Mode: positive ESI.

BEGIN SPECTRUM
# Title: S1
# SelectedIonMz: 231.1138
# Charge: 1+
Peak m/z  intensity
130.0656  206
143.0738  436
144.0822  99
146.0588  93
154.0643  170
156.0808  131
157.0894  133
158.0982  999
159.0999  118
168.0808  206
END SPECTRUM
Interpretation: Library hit: Tetrahydroharman-3-carboxylic acid; C13H14N2O2; [M+H]+; CC1NC(C(=O)O)Cc2c1[nH]c1ccccc21. (Alkaloids and derivatives / Harmala alkaloids). Eluted at 1.9 min.
Annotated peaks: 130.0656 C9H8N+ indolylmethyl (quinolinium) | 143.0738 C10H9N+• | 144.0822 C10H10N+ | 156.0808 C11H10N+ | 157.0894 C11H11N+• | 158.0982 C11H12N+ | 168.0808 C12H10N+

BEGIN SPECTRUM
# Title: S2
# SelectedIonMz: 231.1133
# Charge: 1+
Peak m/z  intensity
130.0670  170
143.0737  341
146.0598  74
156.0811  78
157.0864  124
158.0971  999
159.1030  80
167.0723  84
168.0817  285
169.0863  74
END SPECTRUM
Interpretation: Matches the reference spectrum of Tetrahydroharman-3-carboxylic acid. Formula C13H14N2O2, ion [M+H]+, structure CC1NC(C(=O)O)Cc2c1[nH]c1ccccc21. Belongs to Alkaloids and derivatives / Harmala alkaloids. Eluted at 2.4 min.
Annotated peaks: 143.0737 C10H9N+• | 146.0598 C9H8NO+ | 156.0811 C11H10N+ | 158.0971 C11H12N+ | 168.0817 C12H10N+

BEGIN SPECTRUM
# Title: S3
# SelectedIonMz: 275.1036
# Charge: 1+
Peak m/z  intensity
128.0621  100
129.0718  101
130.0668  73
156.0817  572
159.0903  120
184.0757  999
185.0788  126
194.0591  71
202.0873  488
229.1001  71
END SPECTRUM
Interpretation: Ion C14H15N2O4+; neutral C14H14N2O4, RDBE 9; structure open. Eluted at 2.7 min.
Annotated peaks: 128.0621 C10H8+• | 130.0668 C9H8N+ | 156.0817 C11H10N+ | 184.0757 C12H10NO+ | 202.0873 C12H12NO2+

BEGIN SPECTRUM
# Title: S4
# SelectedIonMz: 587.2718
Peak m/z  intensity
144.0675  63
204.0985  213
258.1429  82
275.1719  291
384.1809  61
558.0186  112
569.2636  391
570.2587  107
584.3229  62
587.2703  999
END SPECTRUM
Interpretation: No annotation. Eluted at 3.3 min.

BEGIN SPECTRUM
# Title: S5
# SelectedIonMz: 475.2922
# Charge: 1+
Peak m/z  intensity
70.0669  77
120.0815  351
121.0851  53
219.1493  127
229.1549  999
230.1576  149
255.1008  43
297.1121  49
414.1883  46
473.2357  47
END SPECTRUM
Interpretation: C25H39N4O5+; most likely C25H38N4O5 as [M+H]+. No structure assigned. (p = 0.99). Eluted at 3.7 min.
Annotated peaks: 120.0815 C8H10N+ | 219.1493 C13H19N2O+ | 229.1549 C11H21N2O3+
Possible structures for C25H38N4O5 [M+H]+ (probability): 0.12 CCC(C)C(NC(=O)C1CCCN1C(=O)C(Cc1ccccc1)NC(=O)C(N)C(C)C)C(=O)O (in silico) | 0.05 CC(C)CC(NC(=O)C1CCCN1C(=O)C(Cc1ccccc1)NC(=O)C(N)C(C)C)C(=O)O (in silico) | 0.83 none of these

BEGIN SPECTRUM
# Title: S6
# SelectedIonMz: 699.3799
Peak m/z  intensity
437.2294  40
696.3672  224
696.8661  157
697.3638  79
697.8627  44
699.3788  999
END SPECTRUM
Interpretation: Unknown. Eluted at 3.9 min.

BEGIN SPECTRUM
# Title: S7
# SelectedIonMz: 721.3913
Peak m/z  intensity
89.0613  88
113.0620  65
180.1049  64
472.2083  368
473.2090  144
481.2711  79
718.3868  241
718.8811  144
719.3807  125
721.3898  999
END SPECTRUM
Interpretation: Unknown. Eluted at 4.0 min.

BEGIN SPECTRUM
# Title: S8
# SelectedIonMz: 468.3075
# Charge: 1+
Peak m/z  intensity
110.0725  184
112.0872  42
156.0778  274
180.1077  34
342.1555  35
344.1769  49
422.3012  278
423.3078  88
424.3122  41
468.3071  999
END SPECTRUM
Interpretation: C24H42N3O6+; most likely C24H41N3O6 as [M+H]+. No structure assigned. (p = 0.94). Eluted at 4.0 min.
Annotated peaks: 110.0725 C5H8N3+ | 112.0872 C5H10N3+ | 156.0778 C6H10N3O2+ | 422.3012 C23H40N3O4+ | 468.3071 C24H42N3O6+ (precursor)

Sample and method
Species: Homo sapiens
Mass spectrometer: impact
Sample: material: feces; clinical group: ulcerative colitis; treatment: surgery (ileocolonic resection or colectomy)
Data set: SEED Grants - IBD Fecal
Keywords: GNPS, IBD, Fecal, Metabolomics
MassIVE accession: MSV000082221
